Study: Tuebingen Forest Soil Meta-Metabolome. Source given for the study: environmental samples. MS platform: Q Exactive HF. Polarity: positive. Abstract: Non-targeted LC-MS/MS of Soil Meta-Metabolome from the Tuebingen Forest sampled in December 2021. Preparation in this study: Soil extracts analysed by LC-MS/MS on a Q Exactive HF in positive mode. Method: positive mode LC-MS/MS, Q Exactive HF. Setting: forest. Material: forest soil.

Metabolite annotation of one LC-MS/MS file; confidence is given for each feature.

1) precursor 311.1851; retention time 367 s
55.0549/6 C4H7+
69.0705/20 C5H9+
74.0971/5
81.0704/9 C6H9+
83.0861/6 C6H11+
95.0860/11 C7H11+
107.0494/5 C7H7O+
107.0860/8 C8H11+
109.1016/9 C8H13+
121.1014/7
125.0235/14 C6H5O3+
125.0598/22 C7H9O2+
135.1169/7
137.0597/10 C8H9O2+
141.0551/6 C7H9O3+
153.0546/21 C8H9O3+
155.0702/9 C8H11O3+
159.0803/6 C11H11O+
167.0703/12 C9H11O3+
181.0856/6 C10H13O3+
185.0959/16
191.1066/5 C12H15O2+
211.1116/8 C15H15O+
251.1635/26
267.1743/13
293.1746/100 C17H25O4+ loss of H2O
294.1779/19
311.1852/63 C17H27O5+ (precursor)
ID: Ion C17H27O5+, likely [M+H]+ of C17H26O5; structure open.

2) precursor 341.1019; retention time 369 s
74.0970/6
81.0704/5 C6H9+
93.0702/3 C7H9+
95.0859/4 C7H11+
107.0856/3 C8H11+
109.1013/3
119.0856/3 C9H11+
133.1011/3
137.0597/43 C8H9O2+
138.0629/4
175.0754/6 C11H11O2+
187.0748/5 C12H11O2+
189.0907/4 C12H13O2+
203.0693/3
231.0638/9
255.1025/8 C16H15O3+ loss of C3H2O3
257.1171/3 C16H17O3+ loss of C3O3
265.0497/4 C16H9O4+ loss of C3H8O2
267.1019/4 C17H15O3+ loss of C2H2O3
269.1172/13 C17H17O3+ loss of C2O3
279.1028/4 C18H15O3+ loss of CH2O3
285.1119/10 C17H17O4+ loss of C2O2
291.1006/5
295.0966/9 C18H15O4+ loss of CH2O2
297.1126/26 C18H17O4+ loss of CO2
298.1174/6
299.1061/12
341.1015/100 C19H17O6+ (precursor)
ID: Composition C19H17O6+; not identified further.

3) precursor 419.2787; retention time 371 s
55.0549/15 C4H7+
57.0706/21 C4H9+
67.0549/23 C5H7+
69.0705/21 C5H9+
71.0861/20 C5H11+
74.0970/65
81.0704/36 C6H9+
83.0861/20 C6H11+
93.0703/14 C7H9+
95.0859/41 C7H11+
105.0701/11 C8H9+
107.0495/11 C7H7O+
107.0858/18 C8H11+
109.1014/27 C8H13+
119.0856/14 C9H11+
121.1015/13
123.1170/13
131.0857/10
133.1011/10
135.0441/100 C8H7O2+
136.0468/10
145.1009/11
147.1170/10
149.0238/15 C8H5O3+
159.1170/11
163.0389/49 C9H7O3+
346.0170/17
419.2754/13 C25H39O5+ (precursor)
ID: Composition C25H39O5+; not identified further.

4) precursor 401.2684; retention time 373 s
55.0549/16 C4H7+
57.0706/8 C4H9+
67.0549/28 C5H7+
69.0705/24 C5H9+
74.0970/34
79.0549/6 C6H7+
81.0704/39 C6H9+
83.0860/18 C6H11+
85.0656/7 C5H9O+
91.0548/7 C7H7+
93.0704/9 C7H9+
95.0859/40 C7H11+
97.1016/9 C7H13+
105.0703/8 C8H9+
107.0495/12 C7H7O+
107.0857/11 C8H11+
109.1015/22 C8H13+
119.0856/6 C9H11+
121.1015/9
123.1169/11
133.1012/8
135.0441/100 C8H7O2+
135.1167/5
136.0475/9
145.1009/7
161.0960/5 C11H13O+
163.0389/41 C9H7O3+
165.0548/17 C9H9O3+
ID: Composition C25H37O4+; not identified further.

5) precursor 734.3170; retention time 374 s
57.0706/6 C4H9+
74.0970/43
131.0489/8 C9H7O+
131.0856/8
137.0597/100 C8H9O2+
138.0622/8
147.0806/6 C10H11O+
151.0389/9 C8H7O3+
157.0649/8 C11H9O+
159.0801/13 C11H11O+
161.0598/6 C10H9O2+
163.0758/6 C10H11O2+
171.0807/6 C12H11O+
172.0882/7
173.0963/8 C12H13O+
175.0754/45 C11H11O2+
176.0788/6
187.0750/24 C12H11O2+
189.0907/29 C12H13O2+
201.0906/10 C13H13O2+
205.0855/7 C12H13O3+
217.0004/13
217.0856/12 C13H13O3+
219.1015/52 C13H15O3+
220.1039/8
391.1537/8 C24H23O5+
557.2180/7 C33H33O8+
575.2262/12
ID: Composition C40H48NO12+; not identified further.

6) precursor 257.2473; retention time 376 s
55.0549/30 C4H7+
57.0705/15 C4H9+
67.0549/51 C5H7+
69.0705/69 C5H9+
71.0498/15 C4H7O+
81.0704/85 C6H9+
83.0861/58 C6H11+
93.0704/9 C7H9+
95.0859/100 C7H11+
96.0890/9
97.1016/32 C7H13+
105.0703/12
107.0861/10 C8H11+
109.1015/58 C8H13+
119.0856/9
123.1168/19
133.1012/10
143.0855/9
145.1009/11
157.1016/11
159.1171/10
171.1169/16
173.1324/9
197.1323/10
199.1479/8
211.1482/9
213.1627/10
229.0494/12
ID: Composition C16H33O2+; not identified further.
Structure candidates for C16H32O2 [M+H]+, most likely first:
16-hydroxyhexadecan-2-one, CC(=O)CCCCCCCCCCCCCCO 0.09
OCCCCCCC=CCCCCCCCCO (in silico) 0.08
other 0.83

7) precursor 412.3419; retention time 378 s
55.0549/3
57.0706/10 C4H9+
67.0548/4 C5H7+
69.0707/4 C5H9+
74.0970/100
75.1003/5
81.0704/10 C6H9+
93.0703/6 C7H9+
95.0859/11 C7H11+
105.0701/4
107.0858/7 C8H11+
109.1014/9 C8H13+
119.0858/7 C9H11+
121.1012/8
123.0806/4
123.1170/3
131.0855/3
133.1013/6
135.1167/5
145.1013/5
147.1171/5
149.0966/3
159.1163/4
161.1325/5 C12H17+
171.1170/3
173.1324/3
189.1640/3
219.1895/3
ID: Composition C24H46NO4+; not identified further.

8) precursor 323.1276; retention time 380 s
69.0705/16 C5H9+
74.0970/16
81.0703/26 C6H9+
93.0704/15 C7H9+
95.0859/28 C7H11+
105.0703/12 C8H9+
107.0859/18 C8H11+
109.1014/24 C8H13+
119.0856/14 C9H11+
121.1012/20
133.1008/12
135.1167/14
137.0598/31 C8H9O2+
147.1168/12
149.1330/12
203.0860/16 C16H11+
231.0805/33 C17H11O+ loss of C3H8O3
248.0833/20 C17H12O2+•
259.0756/18 C18H11O2+ loss of C2H8O2
263.1068/37 C18H15O2+ loss of C2H4O2
276.0779/23 C18H12O3+•
277.0839/16
291.1014/100 C19H15O3+ loss of CH4O
292.1067/37
293.0799/14
305.2466/14
308.1041/25 C19H16O4+•
323.1270/80 C20H19O4+ (precursor)
ID: Composition C20H19O4+; not identified further.

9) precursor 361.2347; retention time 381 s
69.0704/5 C5H9+
74.0970/10
81.0704/10 C6H9+
85.0654/4 C5H9O+
93.0703/8 C7H9+
95.0858/11 C7H11+
105.0701/7 C8H9+
107.0858/11 C8H11+
109.0650/5 C7H9O+
109.1013/7 C8H13+
111.0808/4 C7H11O+
119.0856/9 C9H11+
121.1014/10
123.0803/4 C8H11O+
131.0858/6
133.1010/8
135.0805/5 C9H11O+
135.1172/4
145.1015/6
147.0807/5 C10H11O+
147.1164/7
149.0964/6
157.1015/4
159.1172/5
171.1167/6
299.1639/5
343.2267/4
361.2354/100 C20H34NaO4+ (precursor)
ID: Ion C20H34NaO4+, likely [M+Na]+ of C20H34O4; structure open.

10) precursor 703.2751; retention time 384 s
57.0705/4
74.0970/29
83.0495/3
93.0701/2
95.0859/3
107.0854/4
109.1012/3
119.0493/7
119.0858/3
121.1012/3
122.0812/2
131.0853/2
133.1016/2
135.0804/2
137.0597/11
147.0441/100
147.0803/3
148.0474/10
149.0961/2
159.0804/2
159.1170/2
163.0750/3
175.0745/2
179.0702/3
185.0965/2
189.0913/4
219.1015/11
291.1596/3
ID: Not annotated.

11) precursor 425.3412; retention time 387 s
69.0705/42 C5H9+
74.0970/50
81.0704/76 C6H9+
85.0653/28 C5H9O+
93.0703/38 C7H9+
95.0859/100 C7H11+
105.0702/33 C8H9+
107.0858/58 C8H11+
109.1015/79 C8H13+
119.0857/42 C9H11+
121.1013/57
123.1169/38
133.1012/43
135.1169/45
145.1012/36
147.1169/48
149.1325/50 C11H17+
157.1013/28
159.1168/39
161.1325/42 C12H17+
173.1324/40
175.1481/25 C13H19+
185.1326/28 C14H17+
187.1482/25 C14H19+
199.1479/27 C15H19+
203.1791/40 C15H23+
217.1950/25 C16H25+
407.3309/24 C29H43O+ loss of H2O
ID: Composition C29H45O2+; not identified further. Likely class: Prenol lipids.

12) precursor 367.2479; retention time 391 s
55.0548/30 C4H7+
57.0705/29 C4H9+
67.0549/46 C5H7+
69.0705/30 C5H9+
74.0970/78
79.0547/32 C6H7+
81.0705/73 C6H9+
85.0653/29 C5H9O+
91.0544/30 C7H7+
93.0702/48 C7H9+
95.0859/61 C7H11+
105.0703/41 C8H9+
107.0496/28 C7H7O+
107.0858/100 C8H11+
109.1014/47 C8H13+
119.0856/36 C9H11+
121.1010/47
133.1012/40
137.0962/36 C9H13O+
145.1012/36
147.1167/34
149.0957/40
157.1012/31
159.1169/34
167.1070/36 C10H15O2+
171.1168/24
195.1166/31 C15H15+
275.1998/55
ID: Ion C21H35O5+, likely [M+H]+ of C21H34O5; structure open.

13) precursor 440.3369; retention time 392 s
55.0549/4 C4H7+
57.0706/11 C4H9+
69.0705/7 C5H9+
74.0970/100
75.1004/6
81.0704/13 C6H9+
83.0861/6 C6H11+
93.0704/8 C7H9+
95.0859/16 C7H11+
105.0704/7 C8H9+
107.0858/11 C8H11+
109.1014/11 C8H13+
119.0859/8 C9H11+
121.1013/10
123.1169/11
131.0856/4
133.1014/8
135.0807/4 C9H11O+
135.1168/9
145.1014/6
147.1167/6
149.0954/5
149.1324/4 C11H17+
157.1012/6
159.1169/6
161.1328/5 C12H17+
171.1160/5
173.1322/5
ID: Composition C25H46NO5+; not identified further.

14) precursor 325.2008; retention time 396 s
57.0706/19 C4H9+
67.0548/21 C5H7+
69.0705/12 C5H9+
71.0497/12 C4H7O+
81.0704/43 C6H9+
85.0653/21 C5H9O+
91.0547/15 C7H7+
93.0702/26 C7H9+
95.0859/58 C7H11+
107.0857/12 C8H11+
109.0652/14 C7H9O+
109.1014/34 C8H13+
111.0079/100 C5H3O3+
119.0857/36 C9H11+
123.0808/12 C8H11O+
127.0754/30 C7H11O2+
133.1012/20
137.0596/51 C8H9O2+
137.0961/62 C9H13O+
151.0750/16 C9H11O2+
161.0961/14 C11H13O+
163.0753/16 C10H11O2+
165.0911/27 C10H13O2+
169.0856/17 C9H13O3+
179.1066/32 C11H15O2+
207.1014/42 C12H15O3+
289.1794/13 C18H25O3+ loss of 2 H2O
325.2028/19 C18H29O5+ (precursor)
ID: Composition C18H29O5+; not identified further.

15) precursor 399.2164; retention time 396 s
67.0548/5 C5H7+
74.0970/20
81.0704/9 C6H9+
93.0702/8 C7H9+
95.0859/10 C7H11+
105.0699/6 C8H9+
107.0859/10 C8H11+
109.1014/7 C8H13+
119.0856/6 C9H11+
121.1013/6
129.0697/5 C10H9+
133.1013/7
145.1011/6
147.0440/21 C9H7O2+
147.0801/5 C10H11O+
157.1009/6
159.1168/6
171.0804/5 C12H11O+
171.1158/5
173.1321/4
183.1167/5 C14H15+
185.0959/100 C13H13O+
186.0994/14
187.1122/13 C13H15O+
197.0961/4 C14H13O+
199.1120/7 C14H15O+
281.1893/7
381.2437/4
ID: Composition C24H31O5+; not identified further.
Structure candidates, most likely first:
C=C(C)c1ccc2c(c1)C(=O)CC1C(C)(COC(=O)CCC(=O)O)CCCC21C as [M+H]+ (in silico) 0.11
Abiesadine r, CC(C)(O)c1ccc2c(c1)C(=O)CC1C(C)(COC(=O)CCC(=O)O)CCCC21C as [M+H-H2O]+ 0.10
CC(=O)c1ccc2c(c1)C=CC1C(C)(CCOC(=O)CCC(=O)O)CCCC21C as [M+H]+ (in silico) 0.03
other 0.76

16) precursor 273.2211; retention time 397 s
55.0549/22 C4H7+
67.0549/19 C5H7+
69.0705/43 C5H9+
81.0704/50 C6H9+
83.0860/26 C6H11+
93.0703/30 C7H9+
95.0859/59 C7H11+
105.0701/24 C8H9+
107.0494/26 C7H7O+
107.0857/35 C8H11+
109.1014/52 C8H13+
119.0855/23 C9H11+
121.1013/36
123.1167/19
131.0855/17
133.1011/24
135.1168/26
145.1011/26
147.0804/31 C10H11O+
147.1168/24
149.1325/16 C11H17+
159.1169/23
171.1166/18
173.0960/18 C12H13O+
173.1325/20
227.1427/20
229.1583/27 C16H21O+ loss of C3H8
273.2203/100 C19H29O+ (precursor)
ID: Composition C19H29O+; not identified further. May be an in-source fragment.

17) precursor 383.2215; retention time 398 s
55.0549/6 C4H7+
81.0704/10 C6H9+
83.0860/5 C6H11+
95.0859/35 C7H11+
101.0236/5 C4H5O3+
109.1014/10 C8H13+
129.0699/9 C10H9+
143.0855/8 C11H11+
155.0853/5 C12H11+
157.1011/50
158.1044/7
167.0854/5 C13H11+
169.1010/18 C13H13+
171.1167/34
172.1200/5
181.1009/19 C14H13+
183.1167/21 C14H15+
185.1327/5 C14H17+
195.1166/100 C15H15+
196.1200/18
197.1328/12 C15H17+
209.1322/31 C16H17+
210.1360/6
223.1479/24 C17H19+
224.1515/5
237.1634/6 C18H21+
265.1947/31 C20H25+
266.1980/7
ID: Composition C24H31O4+; not identified further. Likely class: Prenol lipids.

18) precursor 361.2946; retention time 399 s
55.0548/23 C4H7+
67.0547/42 C5H7+
69.0706/29 C5H9+
74.0970/34
81.0704/77 C6H9+
83.0860/21 C6H11+
85.0651/16 C5H9O+
93.0704/34 C7H9+
95.0859/100 C7H11+
97.0652/19 C6H9O+
105.0704/26 C8H9+
107.0859/51 C8H11+
109.1014/56 C8H13+
119.0854/29 C9H11+
121.1013/42
123.0806/20 C8H11O+
123.1169/34
131.0855/17
133.1012/26
135.0804/16 C9H11O+
135.1164/26
145.1007/22
147.1168/21
149.0961/17
171.1165/17
173.1322/19
217.8870/30
307.2645/22 C20H35O2+ loss of 3 H2O
ID: Ion C20H41O5+, likely [M+H]+ of C20H40O5; structure open. Likely class: Prenol lipids.

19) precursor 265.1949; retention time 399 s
55.0549/4 C4H7+
67.0548/4 C5H7+
81.0704/6 C6H9+
83.0860/3
95.0859/35 C7H11+
96.0892/2
109.1015/11 C8H13+
129.0699/3
131.0855/2
143.0855/5 C11H11+
155.0856/3
157.1012/14
167.0856/3
169.1011/17 C13H13+ loss of C7H12
170.1045/3
171.1169/9
181.1011/12 C14H13+ loss of C6H12
182.1054/2
183.1168/10 C14H15+ loss of C6H10
195.1168/100 C15H15+ loss of C5H10
196.1202/18
197.1313/2
209.1324/19 C16H17+ loss of C4H8
210.1361/4
223.1480/11 C17H19+ loss of C3H6
224.1516/2
237.1633/3
265.1948/34 C20H25+ (precursor)
ID: Composition C20H25+; not identified further.
Structure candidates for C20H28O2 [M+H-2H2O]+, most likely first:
C=C(C)c1ccc2c(c1)C(O)CC1C(C)(CO)CCCC21C 0.13
other 0.87

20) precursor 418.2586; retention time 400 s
57.0706/6 C4H9+
67.0548/10 C5H7+
69.0705/6 C5H9+
71.0862/8 C5H11+
74.0970/18
81.0704/17 C6H9+
83.0859/6 C6H11+
93.0704/7 C7H9+
95.0859/28 C7H11+
107.0858/9 C8H11+
109.1014/13 C8H13+
121.1014/7
147.0439/38 C9H7O2+
155.0856/6 C12H11+
157.1011/26
169.1010/11 C13H13+
171.1168/23
181.1009/7 C14H13+
183.1168/12 C14H15+
195.1167/100 C15H15+
196.1201/17
197.1335/6 C15H17+
209.1325/17 C16H17+
223.1483/13 C17H19+
265.1948/65 C20H25+
266.1979/19
283.2051/13 C20H27O+
383.2204/6
ID: Ion C24H36NO5+, likely [M+NH4]+ of C24H32O5; structure open.
Structure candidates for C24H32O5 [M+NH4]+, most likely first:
C=C(C)c1ccc2c(c1)C(O)CC1C(C)(COC(=O)CCC(=O)O)CCCC21C (in silico) 0.12
CC(C)(O)c1ccc2c(c1)C=CC1C(C)(COC(=O)CCC(=O)O)CCCC21C (in silico) 0.09
other 0.79
